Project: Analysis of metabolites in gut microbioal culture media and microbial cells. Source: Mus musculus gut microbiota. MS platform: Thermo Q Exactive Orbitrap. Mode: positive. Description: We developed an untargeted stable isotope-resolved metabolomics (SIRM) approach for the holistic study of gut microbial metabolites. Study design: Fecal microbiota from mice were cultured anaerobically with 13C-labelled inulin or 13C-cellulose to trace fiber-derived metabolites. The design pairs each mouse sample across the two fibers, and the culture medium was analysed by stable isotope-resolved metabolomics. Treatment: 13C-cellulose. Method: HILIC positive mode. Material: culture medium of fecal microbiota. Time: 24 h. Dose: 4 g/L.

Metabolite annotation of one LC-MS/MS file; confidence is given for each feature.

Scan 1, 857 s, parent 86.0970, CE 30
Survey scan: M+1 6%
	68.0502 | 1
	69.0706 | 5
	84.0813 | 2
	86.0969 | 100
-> Ion formula C5H12N+; adduct and structure open. (p = 0.91).
Peaks: 69.0706: C5H9+ (loss of NH3); 86.0969: C5H12N+ (precursor)

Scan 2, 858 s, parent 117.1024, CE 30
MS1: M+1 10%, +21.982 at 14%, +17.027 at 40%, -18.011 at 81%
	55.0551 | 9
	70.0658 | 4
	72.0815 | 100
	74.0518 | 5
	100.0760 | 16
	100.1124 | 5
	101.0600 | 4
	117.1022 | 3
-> Ion formula C5H13N2O+; adduct and structure open. (p = 1.00).
Ranked candidates for C5H12N2O [M+H]+: N-(4-aminobutyl)formamide, NCCCCNC=O (in silico): 0.13; not listed: 0.87
Peaks: 55.0551: C4H7+ (loss of CH6N2O); 70.0658: C4H8N+ (loss of CH5NO); 72.0815: C4H10N+ (loss of CH3NO); 100.0760: C5H10NO+ (loss of NH3); 117.1022: C5H13N2O+ (precursor)

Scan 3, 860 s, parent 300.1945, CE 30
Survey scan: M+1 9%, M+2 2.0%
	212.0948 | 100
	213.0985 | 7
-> Not annotated.

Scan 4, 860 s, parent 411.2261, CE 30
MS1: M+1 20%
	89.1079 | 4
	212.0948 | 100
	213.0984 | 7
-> Unknown.

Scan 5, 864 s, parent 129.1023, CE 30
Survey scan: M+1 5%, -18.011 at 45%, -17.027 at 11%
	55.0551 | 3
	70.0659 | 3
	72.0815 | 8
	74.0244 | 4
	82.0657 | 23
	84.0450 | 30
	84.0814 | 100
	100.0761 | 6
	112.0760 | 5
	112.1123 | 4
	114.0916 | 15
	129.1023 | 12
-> Best ion formula, uncertain: C6H13N2O+. (p = 0.82).
Peaks: 72.0815: C4H10N+ (loss of C2H3NO); 82.0657: C5H8N+ (loss of CH5NO); 84.0450: C4H6NO+ (loss of C2H7N); 84.0814: C5H10N+ (loss of CH3NO); 100.0761: C5H10NO+ (loss of CH3N); 112.0760: C6H10NO+ (loss of NH3); 129.1023: C6H13N2O+ (precursor)

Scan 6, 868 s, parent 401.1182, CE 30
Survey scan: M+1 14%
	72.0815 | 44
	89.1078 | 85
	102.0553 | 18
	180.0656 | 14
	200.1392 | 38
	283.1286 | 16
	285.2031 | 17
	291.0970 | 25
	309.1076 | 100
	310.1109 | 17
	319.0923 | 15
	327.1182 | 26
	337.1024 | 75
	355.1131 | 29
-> Ion C16H21N2O10+; neutral C16H20N2O10, RDBE 8; structure open.
Peaks: 72.0815: C4H10N+; 89.1078: C4H13N2+; 102.0553: C4H8NO2+; 180.0656: C9H10NO3+; 283.1286: C13H19N2O5+; 291.0970: C14H15N2O5+; 309.1076: C14H17N2O6+ (loss of C2H4O4); 319.0923: C15H15N2O6+ (loss of CH6O4); 327.1182: C14H19N2O7+ (loss of C2H2O3); 337.1024: C15H17N2O7+ (loss of CH2O2 + H2O); 355.1131: C15H19N2O8+ (loss of CH2O2)

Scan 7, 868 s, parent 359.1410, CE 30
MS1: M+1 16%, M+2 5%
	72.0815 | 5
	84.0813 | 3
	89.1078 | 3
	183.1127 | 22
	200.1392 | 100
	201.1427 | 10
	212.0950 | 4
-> Unknown.

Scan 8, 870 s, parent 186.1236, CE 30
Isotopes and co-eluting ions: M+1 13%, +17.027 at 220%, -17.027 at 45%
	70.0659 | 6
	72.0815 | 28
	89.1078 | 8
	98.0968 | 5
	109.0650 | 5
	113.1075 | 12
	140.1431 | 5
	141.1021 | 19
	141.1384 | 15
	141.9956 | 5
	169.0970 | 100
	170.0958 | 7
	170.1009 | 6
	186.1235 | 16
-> Ion formula C8H16N3O2+; adduct and structure open. (p = 0.99).
Peaks: 70.0659: C4H8N+; 72.0815: C4H10N+; 89.1078: C4H13N2+ (loss of C4H3NO2); 98.0968: C6H12N+ (loss of C2H4N2O2); 109.0650: C7H9O+ (loss of CH7N3O); 113.1075: C6H13N2+ (loss of C2H3NO2); 141.1021: C7H13N2O+ (loss of CH3NO); 169.0970: C8H13N2O2+ (loss of NH3); 186.1235: C8H16N3O2+ (precursor)

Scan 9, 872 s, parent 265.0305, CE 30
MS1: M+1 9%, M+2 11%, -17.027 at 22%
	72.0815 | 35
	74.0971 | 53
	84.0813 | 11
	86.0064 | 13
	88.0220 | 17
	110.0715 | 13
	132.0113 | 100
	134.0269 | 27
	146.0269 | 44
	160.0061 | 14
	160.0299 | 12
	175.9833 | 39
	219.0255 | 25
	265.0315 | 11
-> C8H13N2O4S2+; most likely C8H12N2O4S2 as [M+H]+. No structure assigned. (p = 0.90).
Ranked candidates for C8H12N2O4S2 [M+H]+: O=C(O)C1CSC(C2NC(C(=O)O)CS2)N1 (in silico): 0.10; not listed: 0.90
Peaks: 72.0815: C4H10N+; 84.0813: C5H10N+; 86.0064: C3H4NS+; 88.0220: C3H6NS+; 132.0113: C4H6NO2S+; 134.0269: C4H8NO2S+; 146.0269: C5H8NO2S+; 160.0061: C5H6NO3S+; 175.9833: C5H6NO2S2+ (loss of C3H7NO2); 219.0255: C7H11N2O2S2+ (loss of CH2O2); 265.0315: C8H13N2O4S2+ (precursor)

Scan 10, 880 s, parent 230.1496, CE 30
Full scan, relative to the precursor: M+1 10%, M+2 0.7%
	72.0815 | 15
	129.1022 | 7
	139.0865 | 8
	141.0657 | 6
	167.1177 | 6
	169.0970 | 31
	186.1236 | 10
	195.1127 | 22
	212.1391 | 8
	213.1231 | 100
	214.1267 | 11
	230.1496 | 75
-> Ion formula C10H20N3O3+; adduct and structure open. (p = 0.99).
Peaks: 72.0815: C4H10N+; 129.1022: C6H13N2O+; 139.0865: C7H11N2O+ (loss of C3H9NO2); 141.0657: C6H9N2O2+ (loss of C4H11NO); 167.1177: C9H15N2O+ (loss of CH5NO2); 169.0970: C8H13N2O2+ (loss of C2H7NO); 186.1236: C8H16N3O2+ (loss of C2H4O); 195.1127: C10H15N2O2+ (loss of H2O + NH3); 212.1391: C10H18N3O2+ (loss of H2O); 213.1231: C10H17N2O3+ (loss of NH3); 230.1496: C10H20N3O3+ (precursor)

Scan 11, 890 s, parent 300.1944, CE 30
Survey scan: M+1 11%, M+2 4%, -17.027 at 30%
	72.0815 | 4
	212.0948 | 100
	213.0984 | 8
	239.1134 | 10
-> Not annotated.

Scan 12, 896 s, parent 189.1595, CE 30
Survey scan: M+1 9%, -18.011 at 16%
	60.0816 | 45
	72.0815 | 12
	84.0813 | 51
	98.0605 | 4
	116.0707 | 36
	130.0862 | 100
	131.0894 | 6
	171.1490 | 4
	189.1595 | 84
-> Ion formula C9H21N2O2+; adduct and structure open. (p = 1.00).
Ranked candidates for C9H20N2O2 [M+H]+: Nepsilon,nepsilon,nepsilon-trimethyllysine, C[N+](C)(C)CCCCC(N)C(=O)[O-]: 0.30; not listed: 0.70
Peaks: 60.0816: C3H10N+; 72.0815: C4H10N+; 84.0813: C5H10N+; 98.0605: C5H8NO+ (loss of C4H13NO); 116.0707: C5H10NO2+ (loss of C4H11N); 130.0862: C6H12NO2+ (loss of C3H9N); 189.1595: C9H21N2O2+ (precursor)

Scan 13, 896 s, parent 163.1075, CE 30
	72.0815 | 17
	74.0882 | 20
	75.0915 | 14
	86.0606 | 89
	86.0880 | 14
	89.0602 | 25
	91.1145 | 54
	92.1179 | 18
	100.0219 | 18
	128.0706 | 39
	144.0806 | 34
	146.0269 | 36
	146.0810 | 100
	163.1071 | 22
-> Ion formula C6H15N2O3+; adduct and structure open. (p = 1.00).
Peaks: 72.0815: C4H10N+ (loss of C2H5NO3); 75.0915: C3H11N2+ (loss of C3H4O3); 86.0606: C4H8NO+ (loss of C2H7NO2); 89.0602: C4H9O2+ (loss of C2H6N2O); 128.0706: C6H10NO2+ (loss of H2O + NH3); 146.0810: C6H12NO3+ (loss of NH3); 163.1071: C6H15N2O3+ (precursor)

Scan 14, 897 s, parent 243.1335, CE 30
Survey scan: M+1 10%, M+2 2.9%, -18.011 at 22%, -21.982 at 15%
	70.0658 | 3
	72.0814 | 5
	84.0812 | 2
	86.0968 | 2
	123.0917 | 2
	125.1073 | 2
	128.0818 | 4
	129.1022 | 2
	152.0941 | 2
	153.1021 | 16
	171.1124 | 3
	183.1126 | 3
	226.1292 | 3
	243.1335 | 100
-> Best ion formula, uncertain: C11H19N2O4+. (p = 0.79).
Peaks: 70.0658: C4H8N+; 72.0814: C4H10N+; 84.0812: C5H10N+; 86.0968: C5H12N+; 123.0917: C7H11N2+; 125.1073: C7H13N2+; 129.1022: C6H13N2O+; 152.0941: C8H12N2O+•; 153.1021: C8H13N2O+ (loss of C3H6O3); 171.1124: C8H15N2O2+ (loss of C3H4O2); 183.1126: C9H15N2O2+ (loss of C2H4O2); 243.1335: C11H19N2O4+ (precursor)

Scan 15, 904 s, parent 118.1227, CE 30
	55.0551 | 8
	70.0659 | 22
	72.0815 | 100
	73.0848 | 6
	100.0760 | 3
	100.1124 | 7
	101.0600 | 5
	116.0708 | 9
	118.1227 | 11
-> C6H16NO+; most likely C6H15NO as [M+H]+. No structure assigned. Likely class: Organonitrogen compounds. (p = 0.93).
Ranked candidates for C6H15NO [M+H]+: N,N-Diethylethanolamine, CCN(CC)CCO: 0.28; not listed: 0.72
Peaks: 55.0551: C4H7+ (loss of C2H9NO); 70.0659: C4H8N+ (loss of C2H8O); 72.0815: C4H10N+ (loss of C2H6O); 100.1124: C6H14N+ (loss of H2O); 118.1227: C6H16NO+ (precursor)

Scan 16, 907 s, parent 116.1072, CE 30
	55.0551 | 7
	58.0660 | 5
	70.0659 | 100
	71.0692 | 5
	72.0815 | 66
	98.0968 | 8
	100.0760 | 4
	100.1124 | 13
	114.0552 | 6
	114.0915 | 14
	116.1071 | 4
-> Ion formula C6H14NO+; adduct and structure open. (p = 0.99).
Peaks: 55.0551: C4H7+ (loss of C2H7NO); 58.0660: C3H8N+ (loss of C3H6O); 70.0659: C4H8N+ (loss of C2H6O); 72.0815: C4H10N+ (loss of C2H4O); 98.0968: C6H12N+ (loss of H2O); 116.1071: C6H14NO+ (precursor)

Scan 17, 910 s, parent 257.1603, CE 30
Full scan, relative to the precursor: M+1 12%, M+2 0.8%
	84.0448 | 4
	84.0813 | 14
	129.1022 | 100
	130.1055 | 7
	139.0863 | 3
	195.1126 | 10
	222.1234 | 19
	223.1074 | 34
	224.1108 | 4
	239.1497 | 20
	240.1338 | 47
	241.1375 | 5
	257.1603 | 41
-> Ion formula C11H21N4O3+; adduct and structure open. Likely class: Carboxylic acids and derivatives. (p = 0.99).
Ranked candidates: NCCCCC1NC(=O)C(CCC(N)=O)NC1=O as [M+H]+ (in silico): 0.06; NC(=O)CCC(N)C(=O)NC1CCCCNC1=O as [M+H]+ (in silico): 0.05; Gln-Lys, NCCCCC(NC(=O)C(N)CCC(N)=O)C(=O)O as [M+H-H2O]+: 0.04; not listed: 0.85
Peaks: 84.0813: C5H10N+; 129.1022: C6H13N2O+; 195.1126: C10H15N2O2+ (loss of CH6N2O); 222.1234: C11H16N3O2+ (loss of H2O + NH3); 239.1497: C11H19N4O2+ (loss of H2O); 240.1338: C11H18N3O3+ (loss of NH3); 257.1603: C11H21N4O3+ (precursor)

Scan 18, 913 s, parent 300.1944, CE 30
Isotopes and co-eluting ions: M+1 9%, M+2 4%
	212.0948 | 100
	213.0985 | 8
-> Not annotated.

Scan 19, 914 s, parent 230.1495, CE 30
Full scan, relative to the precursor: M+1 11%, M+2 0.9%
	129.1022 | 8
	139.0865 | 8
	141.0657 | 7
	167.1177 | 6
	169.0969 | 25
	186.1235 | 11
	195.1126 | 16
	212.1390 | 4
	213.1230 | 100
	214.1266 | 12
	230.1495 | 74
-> C10H20N3O3+; most likely C10H19N3O3 as [M+H]+. No structure assigned. (p = 0.89).
Ranked candidates for C10H19N3O3 [M+H]+: CC(O)C1NC(=O)C(CCCCN)NC1=O (in silico): 0.15; not listed: 0.85
Peaks: 129.1022: C6H13N2O+; 139.0865: C7H11N2O+ (loss of C3H9NO2); 141.0657: C6H9N2O2+ (loss of C4H11NO); 167.1177: C9H15N2O+ (loss of CH5NO2); 169.0969: C8H13N2O2+ (loss of C2H7NO); 186.1235: C8H16N3O2+ (loss of C2H4O); 195.1126: C10H15N2O2+ (loss of H2O + NH3); 213.1230: C10H17N2O3+ (loss of NH3); 230.1495: C10H20N3O3+ (precursor)

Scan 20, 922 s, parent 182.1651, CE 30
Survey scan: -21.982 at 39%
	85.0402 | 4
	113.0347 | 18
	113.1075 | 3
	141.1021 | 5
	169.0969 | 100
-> Unassigned.

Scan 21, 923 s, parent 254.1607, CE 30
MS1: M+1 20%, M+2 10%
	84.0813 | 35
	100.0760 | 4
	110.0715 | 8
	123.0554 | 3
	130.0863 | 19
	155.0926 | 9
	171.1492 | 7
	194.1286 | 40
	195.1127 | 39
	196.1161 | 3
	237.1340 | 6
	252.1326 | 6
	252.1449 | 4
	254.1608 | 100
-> C11H20N5O2+; most likely C11H19N5O2 as [M+H]+. No structure assigned. Likely class: Carboxylic acids and derivatives. (p = 0.92).
Ranked candidates for C11H19N5O2 [M+H]+: Verpacamide A, NC(N)=NCCCC1NC(=O)C2CCCN2C1=O: 0.13; not listed: 0.87
Peaks: 84.0813: C5H10N+; 100.0760: C5H10NO+; 110.0715: C5H8N3+; 123.0554: C6H7N2O+; 130.0863: C6H12NO2+; 155.0926: C6H11N4O+ (loss of C5H9NO); 171.1492: C9H19N2O+ (loss of C2HN3O); 194.1286: C10H16N3O+ (loss of CH4N2O); 195.1127: C10H15N2O2+ (loss of CH5N3); 237.1340: C11H17N4O2+ (loss of NH3); 254.1608: C11H20N5O2+ (precursor)

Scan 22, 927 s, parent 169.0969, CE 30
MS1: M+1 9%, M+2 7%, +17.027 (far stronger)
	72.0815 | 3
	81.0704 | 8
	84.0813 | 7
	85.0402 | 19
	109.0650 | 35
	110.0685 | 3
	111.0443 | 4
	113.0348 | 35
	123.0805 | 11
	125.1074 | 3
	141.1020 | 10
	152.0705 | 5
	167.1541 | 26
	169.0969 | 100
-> Ion formula C8H13N2O2+; adduct and structure open. Possibly formed in the source. (p = 0.99).
Peaks: 72.0815: C4H10N+ (loss of C4H3NO2); 81.0704: C6H9+ (loss of C2H4N2O2); 84.0813: C5H10N+ (loss of C3H3NO2); 85.0402: C3H5N2O+ (loss of C5H8O); 109.0650: C7H9O+ (loss of CH4N2O); 111.0443: C6H7O2+ (loss of C2H6N2); 113.0348: C4H5N2O2+ (loss of C4H8); 125.1074: C7H13N2+ (loss of CO2); 141.1020: C7H13N2O+ (loss of CO); 152.0705: C8H10NO2+ (loss of NH3); 169.0969: C8H13N2O2+ (precursor)

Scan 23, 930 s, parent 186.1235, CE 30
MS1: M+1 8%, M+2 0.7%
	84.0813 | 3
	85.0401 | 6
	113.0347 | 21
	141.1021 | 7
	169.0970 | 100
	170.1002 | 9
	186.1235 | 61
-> Ion formula C8H16N3O2+; adduct and structure open. (p = 1.00).
Ranked candidates for C8H15N3O2 [M+H]+: NCCCCC1NC(=O)CNC1=O: 0.43; not listed: 0.57
Peaks: 85.0401: C3H5N2O+; 113.0347: C4H5N2O2+ (loss of C4H11N); 141.1021: C7H13N2O+ (loss of CH3NO); 169.0970: C8H13N2O2+ (loss of NH3); 186.1235: C8H16N3O2+ (precursor)

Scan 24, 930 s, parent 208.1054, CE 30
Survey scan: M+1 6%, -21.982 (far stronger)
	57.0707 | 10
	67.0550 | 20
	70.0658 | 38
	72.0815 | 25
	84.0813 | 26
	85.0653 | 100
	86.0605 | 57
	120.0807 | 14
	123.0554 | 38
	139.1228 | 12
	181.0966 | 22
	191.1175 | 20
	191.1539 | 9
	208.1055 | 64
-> Ion formula C8H15N3NaO2+; adduct and structure open. Another ion of the same compound would help confirm this. (p = 0.98).
Peaks: 57.0707: C4H9+; 67.0550: C5H7+; 70.0658: C4H8N+; 72.0815: C4H10N+; 84.0813: C5H10N+; 85.0653: C5H9O+; 86.0605: C4H8NO+; 120.0807: C8H10N+ (loss of H5N2NaO2); 123.0554: C6H7N2O+ (loss of C2H8NNaO); 139.1228: C8H15N2+ (loss of NNaO2); 208.1055: C8H15N3NaO2+ (precursor)

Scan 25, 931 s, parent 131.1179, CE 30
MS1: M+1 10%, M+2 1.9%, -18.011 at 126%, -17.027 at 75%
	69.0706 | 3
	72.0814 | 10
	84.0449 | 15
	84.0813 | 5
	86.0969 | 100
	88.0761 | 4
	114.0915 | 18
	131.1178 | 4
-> Level 3: related to the [M+H]+ ion of C3 1 N-Acyl Cadaverine, C=CC(=O)NCCCCCN, with -C2H2 (-26.0157 Da). Formula C6H14N2O, [M+H]+. The formula is firmer than the structure.
Peaks: 69.0706: C5H9+ (loss of CH6N2O); 72.0814: C4H10N+ (loss of C2H5NO); 84.0813: C5H10N+ (loss of CH5NO); 86.0969: C5H12N+ (loss of CH3NO); 114.0915: C6H12NO+ (loss of NH3); 131.1178: C6H15N2O+ (precursor)

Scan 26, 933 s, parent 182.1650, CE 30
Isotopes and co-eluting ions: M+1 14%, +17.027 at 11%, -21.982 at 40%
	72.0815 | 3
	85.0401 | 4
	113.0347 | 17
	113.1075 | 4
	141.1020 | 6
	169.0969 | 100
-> No confident match or formula.

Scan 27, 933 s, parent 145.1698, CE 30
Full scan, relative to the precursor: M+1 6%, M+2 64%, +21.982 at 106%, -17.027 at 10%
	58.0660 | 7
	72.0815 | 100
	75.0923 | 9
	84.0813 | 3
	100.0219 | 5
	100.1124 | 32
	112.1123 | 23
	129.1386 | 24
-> Ion formula C8H21N2+; adduct and structure open. (p = 1.00).
Peaks: 58.0660: C3H8N+ (loss of C5H13N); 72.0815: C4H10N+ (loss of C4H11N); 75.0923: C3H11N2+ (loss of C5H10); 100.1124: C6H14N+ (loss of C2H7N); 129.1386: C7H17N2+ (loss of CH4)

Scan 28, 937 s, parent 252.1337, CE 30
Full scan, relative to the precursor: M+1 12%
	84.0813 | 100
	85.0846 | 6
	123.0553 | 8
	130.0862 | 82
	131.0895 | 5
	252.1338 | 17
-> C12H18N3O3+ fits the precursor and fragments; [M+H]+ of C12H17N3O3. Structure not assigned.
Peaks: 84.0813: C5H10N+; 123.0553: C6H7N2O+; 130.0862: C6H12NO2+; 252.1338: C12H18N3O3+ (precursor)

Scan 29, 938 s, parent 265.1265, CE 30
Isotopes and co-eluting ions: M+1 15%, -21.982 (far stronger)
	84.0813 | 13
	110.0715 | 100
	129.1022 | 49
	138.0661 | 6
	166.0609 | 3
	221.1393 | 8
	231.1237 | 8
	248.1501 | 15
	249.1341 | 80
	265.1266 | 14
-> Ion formula C10H18N4NaO3+; adduct and structure open. Another ion of the same compound would help confirm this. (p = 0.97).
Peaks: 84.0813: C5H10N+; 110.0715: C5H8N3+; 129.1022: C6H13N2O+; 138.0661: C6H8N3O+; 265.1266: C10H18N4NaO3+ (precursor)

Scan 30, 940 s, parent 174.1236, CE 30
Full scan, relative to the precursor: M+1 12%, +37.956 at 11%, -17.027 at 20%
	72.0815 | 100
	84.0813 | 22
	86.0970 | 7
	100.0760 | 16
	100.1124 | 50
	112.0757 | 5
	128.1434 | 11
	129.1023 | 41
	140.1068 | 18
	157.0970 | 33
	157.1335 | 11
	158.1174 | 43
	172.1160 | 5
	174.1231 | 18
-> Ion formula C7H16N3O2+; adduct and structure open. (p = 0.99).
Peaks: 72.0815: C4H10N+; 84.0813: C5H10N+ (loss of C2H6N2O2); 86.0970: C5H12N+ (loss of C2H4N2O2); 100.0760: C5H10NO+ (loss of C2H6N2O); 100.1124: C6H14N+ (loss of CH2N2O2); 112.0757: C6H10NO+ (loss of CH6N2O); 129.1023: C6H13N2O+ (loss of CH3NO); 157.0970: C7H13N2O2+ (loss of NH3); 174.1231: C7H16N3O2+ (precursor)
